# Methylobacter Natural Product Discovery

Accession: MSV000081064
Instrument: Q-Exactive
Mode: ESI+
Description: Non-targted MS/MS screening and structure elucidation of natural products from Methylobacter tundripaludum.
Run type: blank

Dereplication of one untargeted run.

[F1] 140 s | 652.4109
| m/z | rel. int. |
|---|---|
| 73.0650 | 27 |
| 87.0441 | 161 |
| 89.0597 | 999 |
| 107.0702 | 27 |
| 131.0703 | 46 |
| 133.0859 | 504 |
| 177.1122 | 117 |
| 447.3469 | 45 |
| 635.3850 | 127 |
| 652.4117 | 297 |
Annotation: Formula C28H58O15, ion [M+NH4]+. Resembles HO-PEG14-OH (OCCOCCOCCOCCOCCOCCOCCOCCOCCOCCOCCOCCOCCOCCO) but not peak for peak; possibly an isomer.
Annotated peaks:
- 73.0650 = C4H9O+
- 87.0441 = C4H7O2+
- 89.0597 = C4H9O2+
- 131.0703 = C6H11O3+
- 133.0859 = C6H13O3+
- 177.1122 = C8H17O4+
- 635.3850 = C28H59O15+ loss of NH3
- 652.4117 = C28H62NO15+ precursor

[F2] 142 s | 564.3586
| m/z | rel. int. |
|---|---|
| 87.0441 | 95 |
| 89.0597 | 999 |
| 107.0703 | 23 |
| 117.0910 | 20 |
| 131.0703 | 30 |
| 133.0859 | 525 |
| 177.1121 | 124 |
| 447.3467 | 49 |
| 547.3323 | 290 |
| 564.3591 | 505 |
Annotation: [M+NH4]+ of dodecaethylene glycol (C24H50O13); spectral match. OCCOCCOCCOCCOCCOCCOCCOCCOCCOCCOCCOCCO No standard was run, so an isomer is possible. Class: Organic oxygen compounds > Organooxygen compounds.
Annotated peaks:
- 87.0441 = C4H7O2+
- 89.0597 = C4H9O2+ from *CCOCCO
- 117.0910 = C6H13O2+
- 131.0703 = C6H11O3+
- 133.0859 = C6H13O3+ from *CCOCCOCCO
- 177.1121 = C8H17O4+ from *CCOCCOCCOCCO
- 547.3323 = C24H51O13+ loss of NH3
- 564.3591 = C24H54NO13+ precursor

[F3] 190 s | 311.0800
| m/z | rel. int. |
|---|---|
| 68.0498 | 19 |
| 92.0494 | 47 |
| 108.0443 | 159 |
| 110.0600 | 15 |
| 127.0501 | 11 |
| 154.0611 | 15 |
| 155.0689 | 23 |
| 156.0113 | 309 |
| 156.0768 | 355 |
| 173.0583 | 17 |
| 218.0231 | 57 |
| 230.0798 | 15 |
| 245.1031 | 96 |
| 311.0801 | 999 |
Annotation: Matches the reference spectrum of Sulfadimethoxine. Formula C12H14N4O4S, ion [M+H]+, structure COc1cc(NS(=O)(=O)c2ccc(N)cc2)nc(OC)n1. Compound class: Benzenoids / Benzene and substituted derivatives.
Annotated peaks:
- 92.0494 = C6H6N+ from *c1ccc(N)cc1
- 108.0443 = C6H6NO+
- 110.0600 = C6H8NO+
- 127.0501 = C5H7N2O2+
- 154.0611 = C6H8N3O2+ from *Nc1cc(OC)nc(OC)n1
- 156.0113 = C6H6NO2S+ from *S(=O)(=O)c1ccc(N)cc1
- 156.0768 = C6H10N3O2+ from *Nc1cc(OC)nc(OC)n1
- 218.0231 = C6H8N3O4S+ from *S(=O)(=O)Nc1cc(OC)nc(OC)n1
- 245.1031 = C12H13N4O2+ loss of H2O2S
- 311.0801 = C12H15N4O4S+ precursor

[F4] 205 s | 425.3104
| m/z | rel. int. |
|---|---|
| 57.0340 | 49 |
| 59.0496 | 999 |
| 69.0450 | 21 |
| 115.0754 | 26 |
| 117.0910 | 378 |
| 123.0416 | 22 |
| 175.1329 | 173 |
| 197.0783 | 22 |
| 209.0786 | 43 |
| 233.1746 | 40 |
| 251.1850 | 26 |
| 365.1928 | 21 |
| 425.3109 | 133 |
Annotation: Level 2: PPG (7) | C21H44O8 | [M+H]+ | CC(O)COC(C)COC(C)COC(C)COC(C)COC(C)COC(C)CO Stereochemistry is not determined. (Organic oxygen compounds > Organooxygen compounds).
Annotated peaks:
- 57.0340 = C3H5O+
- 59.0496 = C3H7O+
- 115.0754 = C6H11O2+
- 117.0910 = C6H13O2+
- 175.1329 = C9H19O3+
- 233.1746 = C12H25O4+
- 425.3109 = C21H45O8+ precursor

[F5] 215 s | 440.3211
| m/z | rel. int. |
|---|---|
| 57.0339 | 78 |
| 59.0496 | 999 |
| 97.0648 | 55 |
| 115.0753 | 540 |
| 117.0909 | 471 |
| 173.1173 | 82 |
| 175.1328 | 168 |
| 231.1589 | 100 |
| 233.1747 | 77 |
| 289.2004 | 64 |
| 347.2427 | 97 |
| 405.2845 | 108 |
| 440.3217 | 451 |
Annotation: C21H46NO8+; most likely C21H42O8 as [M+NH4]+. No structure assigned. Class: Organooxygen compounds.
Annotated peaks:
- 57.0339 = C3H5O+
- 59.0496 = C3H7O+
- 97.0648 = C6H9O+
- 115.0753 = C6H11O2+
- 117.0909 = C6H13O2+
- 173.1173 = C9H17O3+
- 175.1328 = C9H19O3+
- 231.1589 = C12H23O4+
- 233.1747 = C12H25O4+
- 347.2427 = C18H35O6+ loss of C3H11NO2
- 405.2845 = C21H41O7+ loss of H2O + NH3
- 440.3217 = C21H46NO8+ precursor
Chance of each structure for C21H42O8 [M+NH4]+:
- CC(O)COC(C)COC(C)COC(C)COC(C)COC(C)COCC1CO1 (in silico) 0.10
- CC(=O)COC(C)COC(C)COC(C)COC(C)COC(C)COC(C)CO (in silico) 0.03
- not listed 0.87

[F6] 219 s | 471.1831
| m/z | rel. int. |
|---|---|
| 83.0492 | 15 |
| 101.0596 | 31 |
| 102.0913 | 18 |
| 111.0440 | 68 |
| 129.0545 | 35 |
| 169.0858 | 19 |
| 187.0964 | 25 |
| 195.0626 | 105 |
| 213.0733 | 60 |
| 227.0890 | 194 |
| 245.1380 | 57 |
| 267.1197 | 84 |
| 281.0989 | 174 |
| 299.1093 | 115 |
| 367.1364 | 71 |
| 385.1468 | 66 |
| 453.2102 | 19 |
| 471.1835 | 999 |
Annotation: C20H32NaO11+; most likely C20H32O11 as [M+Na]+. No structure assigned.
Annotated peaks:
- 83.0492 = C5H7O+
- 101.0596 = C5H9O2+
- 111.0440 = C6H7O2+
- 129.0545 = C6H9O3+
- 169.0858 = C9H13O3+
- 187.0964 = C9H15O4+
- 195.0626 = C8H12NaO4+
- 213.0733 = C8H14NaO5+
- 227.0890 = C9H16NaO5+
- 245.1380 = C12H21O5+
- 267.1197 = C12H20NaO5+
- 281.0989 = C12H18NaO6+
- 299.1093 = C12H20NaO7+
- 367.1364 = C16H24NaO8+
- 385.1468 = C16H26NaO9+ loss of C4H6O2
- 471.1835 = C20H32NaO11+ precursor
Chance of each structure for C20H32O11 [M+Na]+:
- CC(O)CC(=O)OC(C)CC(=O)OC(C)CC(=O)OC(C)CC(=O)OC(C)CC(=O)O 0.48
- not listed 0.52

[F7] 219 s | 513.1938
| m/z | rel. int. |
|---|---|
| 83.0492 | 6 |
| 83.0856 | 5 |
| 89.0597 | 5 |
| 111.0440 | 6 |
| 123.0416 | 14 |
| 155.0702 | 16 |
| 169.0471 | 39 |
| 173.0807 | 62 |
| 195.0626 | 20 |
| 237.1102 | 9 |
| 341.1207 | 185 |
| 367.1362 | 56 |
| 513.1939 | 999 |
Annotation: C22H34NaO12+; most likely C22H34O12 as [M+Na]+. No structure assigned. Class: Carboxylic acids and derivatives.
Annotated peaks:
- 123.0416 = C5H8NaO2+
- 155.0702 = C8H11O3+
- 169.0471 = C6H10NaO4+
- 173.0807 = C8H13O4+
- 195.0626 = C8H12NaO4+
- 237.1102 = C11H18NaO4+
- 341.1207 = C14H22NaO8+
- 367.1362 = C16H24NaO8+
- 513.1939 = C22H34NaO12+ precursor
Chance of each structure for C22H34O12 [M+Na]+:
- O=C(O)CCCCC(=O)OCCOC(=O)CCCCC(=O)OCCOC(=O)CCCCC(=O)O (in silico) 0.17
- not listed 0.83

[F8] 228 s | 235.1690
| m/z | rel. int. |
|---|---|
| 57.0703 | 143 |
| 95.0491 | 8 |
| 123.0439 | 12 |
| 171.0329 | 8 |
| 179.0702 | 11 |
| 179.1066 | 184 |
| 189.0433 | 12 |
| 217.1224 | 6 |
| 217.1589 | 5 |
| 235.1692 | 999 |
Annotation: Composition C15H23O2+; not identified further.
Annotated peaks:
- 57.0703 = C4H9+
- 95.0491 = C6H7O+
- 123.0439 = C7H7O2+
- 179.1066 = C11H15O2+ loss of C4H8
- 235.1692 = C15H23O2+ precursor

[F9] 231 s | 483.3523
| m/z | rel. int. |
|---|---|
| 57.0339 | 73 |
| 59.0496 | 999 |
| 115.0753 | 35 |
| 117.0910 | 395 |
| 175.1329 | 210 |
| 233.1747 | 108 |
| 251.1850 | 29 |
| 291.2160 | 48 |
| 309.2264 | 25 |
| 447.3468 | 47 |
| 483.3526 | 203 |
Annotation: Putatively PPG (8) (C24H50O9, [M+H]+): CC(O)COC(C)COC(C)COC(C)COC(C)COC(C)COC(C)COC(C)CO. Compound class: Organooxygen compounds.
Annotated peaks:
- 57.0339 = C3H5O+
- 59.0496 = C3H7O+
- 115.0753 = C6H11O2+
- 117.0910 = C6H13O2+
- 175.1329 = C9H19O3+
- 233.1747 = C12H25O4+
- 251.1850 = C12H27O5+
- 483.3526 = C24H51O9+ precursor

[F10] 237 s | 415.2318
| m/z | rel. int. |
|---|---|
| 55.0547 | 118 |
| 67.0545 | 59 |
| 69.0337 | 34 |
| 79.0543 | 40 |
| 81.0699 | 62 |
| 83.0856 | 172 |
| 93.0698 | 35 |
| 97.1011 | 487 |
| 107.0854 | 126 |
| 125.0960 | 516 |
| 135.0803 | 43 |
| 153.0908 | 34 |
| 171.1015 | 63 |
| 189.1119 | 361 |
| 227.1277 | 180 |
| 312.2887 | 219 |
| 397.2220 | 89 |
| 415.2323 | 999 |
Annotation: Composition C21H35O8+; not identified further.
Annotated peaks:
- 55.0547 = C4H7+
- 67.0545 = C5H7+
- 69.0337 = C4H5O+
- 79.0543 = C6H7+
- 81.0699 = C6H9+
- 83.0856 = C6H11+
- 93.0698 = C7H9+
- 97.1011 = C7H13+
- 107.0854 = C8H11+
- 125.0960 = C8H13O+
- 135.0803 = C9H11O+
- 153.0908 = C9H13O2+
- 171.1015 = C9H15O3+
- 189.1119 = C9H17O4+
- 227.1277 = C12H19O4+
- 397.2220 = C21H33O7+ loss of H2O
- 415.2323 = C21H35O8+ precursor

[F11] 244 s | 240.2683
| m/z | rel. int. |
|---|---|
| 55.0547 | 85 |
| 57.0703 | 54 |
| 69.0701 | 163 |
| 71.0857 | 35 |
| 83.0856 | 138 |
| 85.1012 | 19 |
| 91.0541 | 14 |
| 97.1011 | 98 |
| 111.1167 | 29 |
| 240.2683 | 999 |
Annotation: Composition C16H34N+; not identified further.
Annotated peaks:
- 55.0547 = C4H7+
- 57.0703 = C4H9+
- 69.0701 = C5H9+
- 71.0857 = C5H11+
- 83.0856 = C6H11+
- 85.1012 = C6H13+
- 97.1011 = C7H13+
- 111.1167 = C8H15+
- 240.2683 = C16H34N+ precursor

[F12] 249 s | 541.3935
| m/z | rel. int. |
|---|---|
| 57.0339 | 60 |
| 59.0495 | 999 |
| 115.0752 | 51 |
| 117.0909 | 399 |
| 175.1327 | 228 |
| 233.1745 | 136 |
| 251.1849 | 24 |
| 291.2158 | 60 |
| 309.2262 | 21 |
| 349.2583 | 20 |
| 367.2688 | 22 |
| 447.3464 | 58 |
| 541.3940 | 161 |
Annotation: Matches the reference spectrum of PPG (9). Formula C27H56O10, ion [M+H]+, structure C(C)(COC(C)CO)OCC(C)OCC(C)OCC(C)OCC(C)OCC(C)OCC(C)OCC(C)O. Belongs to Organooxygen compounds.
Annotated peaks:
- 57.0339 = C3H5O+
- 59.0495 = C3H7O+
- 115.0752 = C6H11O2+
- 117.0909 = C6H13O2+
- 175.1327 = C9H19O3+
- 233.1745 = C12H25O4+
- 541.3940 = C27H57O10+ precursor

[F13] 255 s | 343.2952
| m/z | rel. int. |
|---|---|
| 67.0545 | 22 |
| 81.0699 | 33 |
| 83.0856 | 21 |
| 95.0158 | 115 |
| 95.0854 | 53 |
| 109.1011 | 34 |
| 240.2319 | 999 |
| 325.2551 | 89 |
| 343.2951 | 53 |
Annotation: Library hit: Lauramidopropyl betaine; C19H39N2O3; [M]+; CCCCCCCCCCCC(=O)NCCC[N+](C)(C)CC(=O)O. The spectrum does not place double bonds or branches. (Organic acids and derivatives > Carboxylic acids and derivatives).
Annotated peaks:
- 67.0545 = C5H7+
- 95.0854 = C7H11+
- 109.1011 = C8H13+
- 240.2319 = C15H30NO+
- 343.2951 = C19H39N2O3+ precursor

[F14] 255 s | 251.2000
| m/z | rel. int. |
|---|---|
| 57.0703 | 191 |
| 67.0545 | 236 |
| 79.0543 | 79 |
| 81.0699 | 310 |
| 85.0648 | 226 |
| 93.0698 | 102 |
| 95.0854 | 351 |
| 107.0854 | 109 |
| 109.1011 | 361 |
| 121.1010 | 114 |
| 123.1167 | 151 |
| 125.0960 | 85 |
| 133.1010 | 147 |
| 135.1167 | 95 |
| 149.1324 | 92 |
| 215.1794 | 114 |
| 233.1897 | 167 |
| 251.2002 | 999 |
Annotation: Composition C16H27O2+; not identified further. Class: Fatty Acyls.
Annotated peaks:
- 57.0703 = C4H9+
- 67.0545 = C5H7+
- 79.0543 = C6H7+
- 81.0699 = C6H9+
- 85.0648 = C5H9O+
- 93.0698 = C7H9+
- 95.0854 = C7H11+
- 107.0854 = C8H11+
- 109.1011 = C8H13+
- 121.1010 = C9H13+
- 123.1167 = C9H15+
- 125.0960 = C8H13O+
- 133.1010 = C10H13+
- 135.1167 = C10H15+
- 149.1324 = C11H17+
- 215.1794 = C16H23+ loss of 2 H2O
- 233.1897 = C16H25O+ loss of H2O
- 251.2002 = C16H27O2+ precursor

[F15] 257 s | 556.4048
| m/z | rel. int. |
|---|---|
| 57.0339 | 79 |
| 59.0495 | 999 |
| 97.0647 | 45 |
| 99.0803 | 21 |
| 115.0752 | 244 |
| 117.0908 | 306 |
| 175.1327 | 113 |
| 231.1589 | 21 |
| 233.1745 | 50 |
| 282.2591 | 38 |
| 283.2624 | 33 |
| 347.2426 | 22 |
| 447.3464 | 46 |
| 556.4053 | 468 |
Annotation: C27H58NO10+; most likely C27H54O10 as [M+NH4]+. No structure assigned. Class: Organooxygen compounds.
Annotated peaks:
- 57.0339 = C3H5O+
- 59.0495 = C3H7O+
- 97.0647 = C6H9O+
- 115.0752 = C6H11O2+
- 117.0908 = C6H13O2+
- 175.1327 = C9H19O3+
- 233.1745 = C12H25O4+
- 556.4053 = C27H58NO10+ precursor
Chance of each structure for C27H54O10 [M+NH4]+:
- CC(O)COC(C)COC(C)COC(C)COC(C)COC(C)COC(C)COC(C)COCC1CO1 (in silico) 0.11
- CC(CO)OCC(C)OCC(C)OCC(C)OCC(C)OCC(C)OCC(C)OCC(C)OCC1CO1 (in silico) 0.03
- not listed 0.86

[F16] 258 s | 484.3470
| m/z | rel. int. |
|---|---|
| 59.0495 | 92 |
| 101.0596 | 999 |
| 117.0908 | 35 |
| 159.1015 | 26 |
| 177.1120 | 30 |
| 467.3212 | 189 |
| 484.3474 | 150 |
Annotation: C23H50NO9+; most likely C23H46O9 as [M+NH4]+. No structure assigned.
Annotated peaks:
- 59.0495 = C3H7O+
- 101.0596 = C5H9O2+
- 467.3212 = C23H47O9+ loss of NH3
- 484.3474 = C23H50NO9+ precursor
Chance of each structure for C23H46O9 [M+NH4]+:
- CC(=O)OC(C)COC(C)COC(C)COC(C)COC(C)COC(C)COC(C)CO (in silico) 0.10
- CC(=O)OCC(C)OCC(C)OCC(C)OCC(C)OCC(C)OCC(C)OCC(C)O (in silico) 0.09
- not listed 0.81

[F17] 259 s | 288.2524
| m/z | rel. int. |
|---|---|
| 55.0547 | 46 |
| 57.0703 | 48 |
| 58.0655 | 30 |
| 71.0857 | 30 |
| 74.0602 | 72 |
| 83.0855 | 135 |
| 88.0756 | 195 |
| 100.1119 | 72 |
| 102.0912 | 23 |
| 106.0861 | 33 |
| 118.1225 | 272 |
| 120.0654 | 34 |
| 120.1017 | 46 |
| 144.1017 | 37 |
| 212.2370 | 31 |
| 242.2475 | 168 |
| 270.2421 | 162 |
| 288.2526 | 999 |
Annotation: Composition C16H34NO3+; not identified further.
Annotated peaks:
- 55.0547 = C4H7+
- 57.0703 = C4H9+
- 58.0655 = C3H8N+
- 71.0857 = C5H11+
- 74.0602 = C3H8NO+
- 83.0855 = C6H11+
- 88.0756 = C4H10NO+
- 100.1119 = C6H14N+
- 102.0912 = C5H12NO+
- 106.0861 = C4H12NO2+
- 118.1225 = C6H16NO+
- 120.0654 = C4H10NO3+
- 120.1017 = C5H14NO2+
- 144.1017 = C7H14NO2+
- 212.2370 = C14H30N+ loss of C2H4O3
- 242.2475 = C15H32NO+ loss of CH2O2
- 270.2421 = C16H32NO2+ loss of H2O
- 288.2526 = C16H34NO3+ precursor

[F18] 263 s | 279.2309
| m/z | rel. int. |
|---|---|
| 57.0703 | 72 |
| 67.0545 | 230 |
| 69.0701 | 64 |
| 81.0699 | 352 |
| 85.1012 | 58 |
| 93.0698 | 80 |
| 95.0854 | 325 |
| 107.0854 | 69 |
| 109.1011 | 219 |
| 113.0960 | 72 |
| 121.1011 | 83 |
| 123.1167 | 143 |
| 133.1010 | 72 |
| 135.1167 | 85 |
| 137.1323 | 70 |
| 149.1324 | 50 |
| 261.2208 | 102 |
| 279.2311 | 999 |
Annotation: Composition C18H31O2+; not identified further. Class: Fatty Acyls.
Annotated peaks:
- 57.0703 = C4H9+
- 67.0545 = C5H7+
- 69.0701 = C5H9+
- 81.0699 = C6H9+
- 85.1012 = C6H13+
- 93.0698 = C7H9+
- 95.0854 = C7H11+
- 107.0854 = C8H11+
- 109.1011 = C8H13+
- 113.0960 = C7H13O+
- 121.1011 = C9H13+
- 123.1167 = C9H15+
- 133.1010 = C10H13+
- 135.1167 = C10H15+
- 137.1323 = C10H17+
- 149.1324 = C11H17+
- 261.2208 = C18H29O+ loss of H2O
- 279.2311 = C18H31O2+ precursor

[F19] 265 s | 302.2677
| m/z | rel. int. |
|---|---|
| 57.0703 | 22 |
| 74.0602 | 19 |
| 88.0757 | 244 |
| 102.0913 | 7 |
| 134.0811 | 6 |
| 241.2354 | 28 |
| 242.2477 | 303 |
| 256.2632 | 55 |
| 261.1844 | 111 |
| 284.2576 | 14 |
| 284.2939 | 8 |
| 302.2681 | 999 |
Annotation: Composition C17H36NO3+; not identified further. Class: Carboxylic acids and derivatives.
Annotated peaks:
- 57.0703 = C4H9+
- 74.0602 = C3H8NO+
- 88.0757 = C4H10NO+
- 242.2477 = C15H32NO+ loss of C2H4O2
- 256.2632 = C16H34NO+ loss of CH2O2
- 284.2576 = C17H34NO2+ loss of H2O
- 302.2681 = C17H36NO3+ precursor

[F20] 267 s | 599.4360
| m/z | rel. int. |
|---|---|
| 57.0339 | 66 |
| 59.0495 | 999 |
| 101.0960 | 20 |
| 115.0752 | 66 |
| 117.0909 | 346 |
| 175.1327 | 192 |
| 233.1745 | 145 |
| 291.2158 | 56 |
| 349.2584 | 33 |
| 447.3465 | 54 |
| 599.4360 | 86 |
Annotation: C30H62O11, seen as [M+H]+. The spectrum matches PPG (10), CC(O)COC(C)COC(C)COC(C)COC(C)COC(C)COC(C)COC(C)COC(C)COC(C)CO (MSI level 2). Compound class: Organic oxygen compounds / Organooxygen compounds.
Annotated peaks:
- 57.0339 = C3H5O+
- 59.0495 = C3H7O+
- 101.0960 = C6H13O+
- 115.0752 = C6H11O2+
- 117.0909 = C6H13O2+
- 175.1327 = C9H19O3+
- 233.1745 = C12H25O4+
- 599.4360 = C30H63O11+ precursor

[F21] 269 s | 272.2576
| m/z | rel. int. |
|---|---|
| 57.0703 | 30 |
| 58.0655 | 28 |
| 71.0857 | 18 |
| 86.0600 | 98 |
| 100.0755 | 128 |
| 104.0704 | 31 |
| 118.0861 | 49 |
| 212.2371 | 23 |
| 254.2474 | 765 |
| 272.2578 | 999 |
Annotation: C16H34NO2+; most likely C16H33NO2 as [M+H]+. No structure assigned.
Annotated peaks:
- 86.0600 = C4H8NO+
- 100.0755 = C5H10NO+
- 104.0704 = C4H10NO2+
- 118.0861 = C5H12NO2+
- 254.2474 = C16H32NO+ loss of H2O
- 272.2578 = C16H34NO2+ precursor
Chance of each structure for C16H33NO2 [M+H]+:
- CCCCCCCCCCCCN1CCOC(O)C1 (in silico) 0.11
- not listed 0.89

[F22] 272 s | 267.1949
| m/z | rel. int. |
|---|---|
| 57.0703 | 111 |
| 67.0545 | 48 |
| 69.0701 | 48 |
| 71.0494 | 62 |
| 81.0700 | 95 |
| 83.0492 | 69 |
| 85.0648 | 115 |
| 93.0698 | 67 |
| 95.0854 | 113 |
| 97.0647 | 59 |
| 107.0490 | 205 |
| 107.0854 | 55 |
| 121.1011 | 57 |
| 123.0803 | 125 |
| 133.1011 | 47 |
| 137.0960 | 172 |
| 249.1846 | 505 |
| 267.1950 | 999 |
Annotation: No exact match. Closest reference: FA 18:2;O3 ([M+H-2H2O]+ 293.2111), shifted by -26.0157 (-C2H2). Ion formula C16H27O3+. Treat the relationship as a lead only.
Annotated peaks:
- 57.0703 = C4H9+
- 67.0545 = C5H7+
- 69.0701 = C5H9+
- 71.0494 = C4H7O+
- 81.0700 = C6H9+
- 83.0492 = C5H7O+
- 93.0698 = C7H9+
- 95.0854 = C7H11+
- 97.0647 = C6H9O+
- 107.0490 = C7H7O+
- 107.0854 = C8H11+
- 121.1011 = C9H13+
- 123.0803 = C8H11O+
- 133.1011 = C10H13+
- 137.0960 = C9H13O+
- 249.1846 = C16H25O2+ loss of H2O
- 267.1950 = C16H27O3+ precursor

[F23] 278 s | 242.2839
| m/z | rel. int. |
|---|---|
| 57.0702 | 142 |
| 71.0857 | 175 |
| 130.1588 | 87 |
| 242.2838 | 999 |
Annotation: Composition C16H36N+; not identified further. Class: Organonitrogen compounds.
Annotated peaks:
- 57.0702 = C4H9+
- 71.0857 = C5H11+
- 130.1588 = C8H20N+
- 242.2838 = C16H36N+ precursor

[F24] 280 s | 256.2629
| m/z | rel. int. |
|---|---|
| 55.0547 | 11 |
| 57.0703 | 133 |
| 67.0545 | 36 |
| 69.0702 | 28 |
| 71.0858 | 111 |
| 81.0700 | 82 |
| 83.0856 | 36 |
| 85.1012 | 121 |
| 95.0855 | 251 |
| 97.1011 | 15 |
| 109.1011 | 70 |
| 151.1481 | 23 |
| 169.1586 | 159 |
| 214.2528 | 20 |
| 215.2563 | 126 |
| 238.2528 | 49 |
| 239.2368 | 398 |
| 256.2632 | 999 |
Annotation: C16H34NO+; most likely C16H33NO as [M+H]+. No structure assigned.
Annotated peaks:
- 57.0703 = C4H9+
- 67.0545 = C5H7+
- 69.0702 = C5H9+
- 71.0858 = C5H11+
- 81.0700 = C6H9+
- 83.0856 = C6H11+
- 85.1012 = C6H13+
- 95.0855 = C7H11+
- 109.1011 = C8H13+
- 169.1586 = C11H21O+ loss of C5H13N
- 214.2528 = C14H32N+ loss of C2H2O
- 238.2528 = C16H32N+ loss of H2O
- 239.2368 = C16H31O+ loss of NH3
- 256.2632 = C16H34NO+ precursor
Chance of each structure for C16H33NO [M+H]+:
- 1-aminohexadecan-6-one, CCCCCCCCCCC(=O)CCCCCN 0.28
- not listed 0.72

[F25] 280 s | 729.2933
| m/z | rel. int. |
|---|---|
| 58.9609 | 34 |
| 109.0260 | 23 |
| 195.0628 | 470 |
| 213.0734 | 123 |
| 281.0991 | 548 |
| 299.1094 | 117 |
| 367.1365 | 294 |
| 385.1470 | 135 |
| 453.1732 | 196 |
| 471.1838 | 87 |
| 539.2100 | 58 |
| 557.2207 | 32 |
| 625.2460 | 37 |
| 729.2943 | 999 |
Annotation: C32H50NaO17+; most likely C32H50O17 as [M+Na]+. No structure assigned. Class: Carboxylic acids and derivatives.
Annotated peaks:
- 109.0260 = C4H6NaO2+
- 195.0628 = C8H12NaO4+
- 213.0734 = C8H14NaO5+
- 281.0991 = C12H18NaO6+
- 299.1094 = C12H20NaO7+
- 367.1365 = C16H24NaO8+
- 385.1470 = C16H26NaO9+
- 729.2943 = C32H50NaO17+ precursor
Chance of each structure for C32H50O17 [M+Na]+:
- CC(O)CC(=O)OC(C)CC(=O)OC(C)CC(=O)OC(C)CC(=O)OC(C)CC(=O)OC(C)CC(=O)OC(C)CC(=O)OC(C)CC(=O)O (in silico) 0.23
- not listed 0.77

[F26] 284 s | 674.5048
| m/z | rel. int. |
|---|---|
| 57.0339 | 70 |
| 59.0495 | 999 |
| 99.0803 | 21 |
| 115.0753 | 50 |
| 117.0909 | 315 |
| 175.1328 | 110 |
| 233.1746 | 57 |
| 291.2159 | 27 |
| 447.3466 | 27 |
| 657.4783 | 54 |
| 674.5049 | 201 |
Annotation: [M+NH4]+ of C33H68O12: PPG (11), CC(O)COC(C)COC(C)COC(C)COC(C)COC(C)COC(C)COC(C)COC(C)COC(C)COC(C)CO. Class: Organooxygen compounds.
Annotated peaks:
- 57.0339 = C3H5O+
- 59.0495 = C3H7O+
- 115.0753 = C6H11O2+
- 117.0909 = C6H13O2+
- 175.1328 = C9H19O3+
- 233.1746 = C12H25O4+
- 657.4783 = C33H69O12+ loss of NH3
- 674.5049 = C33H72NO12+ precursor
Chance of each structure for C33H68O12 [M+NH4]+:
- PPG (11), CC(O)COC(C)COC(C)COC(C)COC(C)COC(C)COC(C)COC(C)COC(C)COC(C)COC(C)CO 0.94
- not listed 0.06

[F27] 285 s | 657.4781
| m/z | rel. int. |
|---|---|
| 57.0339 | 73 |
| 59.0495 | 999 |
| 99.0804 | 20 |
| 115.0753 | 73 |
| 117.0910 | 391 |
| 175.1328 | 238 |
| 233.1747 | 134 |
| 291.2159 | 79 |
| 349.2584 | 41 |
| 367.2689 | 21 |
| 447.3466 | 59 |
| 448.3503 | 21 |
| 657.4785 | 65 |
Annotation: [M+H]+ of C33H68O12: PPG (11), CC(O)COC(C)COC(C)COC(C)COC(C)COC(C)COC(C)COC(C)COC(C)COC(C)COC(C)CO. Class: Organooxygen compounds.
Annotated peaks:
- 57.0339 = C3H5O+
- 59.0495 = C3H7O+
- 115.0753 = C6H11O2+
- 117.0910 = C6H13O2+
- 175.1328 = C9H19O3+
- 233.1747 = C12H25O4+
- 291.2159 = C15H31O5+
- 349.2584 = C18H37O6+
- 657.4785 = C33H69O12+ precursor
Chance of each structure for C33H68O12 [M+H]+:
- PPG (11), CC(O)COC(C)COC(C)COC(C)COC(C)COC(C)COC(C)COC(C)COC(C)COC(C)COC(C)CO 0.91
- not listed 0.09

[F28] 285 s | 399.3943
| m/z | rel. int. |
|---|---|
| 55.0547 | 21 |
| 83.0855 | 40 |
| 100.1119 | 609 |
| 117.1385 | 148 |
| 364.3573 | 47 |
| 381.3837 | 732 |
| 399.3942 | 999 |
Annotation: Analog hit: 3-hydroxyoctadecanoyl amylamine | CCCCCCCCCCCCCCCC(O)CC(=O)NCCCCC | [M+H]+ | delta +29.0265 | +CH3N. That gives C24H50N2O2 ([M+H]+).
Annotated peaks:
- 55.0547 = C4H7+
- 83.0855 = C6H11+
- 100.1119 = C6H14N+
- 117.1385 = C6H17N2+
- 381.3837 = C24H49N2O+ loss of H2O
- 399.3942 = C24H51N2O2+ precursor

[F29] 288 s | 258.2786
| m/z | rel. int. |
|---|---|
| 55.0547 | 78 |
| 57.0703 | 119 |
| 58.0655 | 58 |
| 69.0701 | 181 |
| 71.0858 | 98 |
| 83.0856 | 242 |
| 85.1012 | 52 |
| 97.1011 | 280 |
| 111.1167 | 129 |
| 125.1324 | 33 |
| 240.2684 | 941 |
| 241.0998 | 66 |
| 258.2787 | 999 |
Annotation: C16H36NO+; most likely C16H35NO as [M+H]+. No structure assigned.
Annotated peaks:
- 55.0547 = C4H7+
- 57.0703 = C4H9+
- 58.0655 = C3H8N+
- 69.0701 = C5H9+
- 71.0858 = C5H11+
- 83.0856 = C6H11+
- 85.1012 = C6H13+
- 97.1011 = C7H13+
- 111.1167 = C8H15+
- 240.2684 = C16H34N+ loss of H2O
- 258.2787 = C16H36NO+ precursor
Chance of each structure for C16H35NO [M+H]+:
- 1-aminohexadecan-2-ol, CCCCCCCCCCCCCCC(O)CN 0.22
- CCCCCCCCCCCCC(O)CCCN (in silico) 0.03
- not listed 0.75
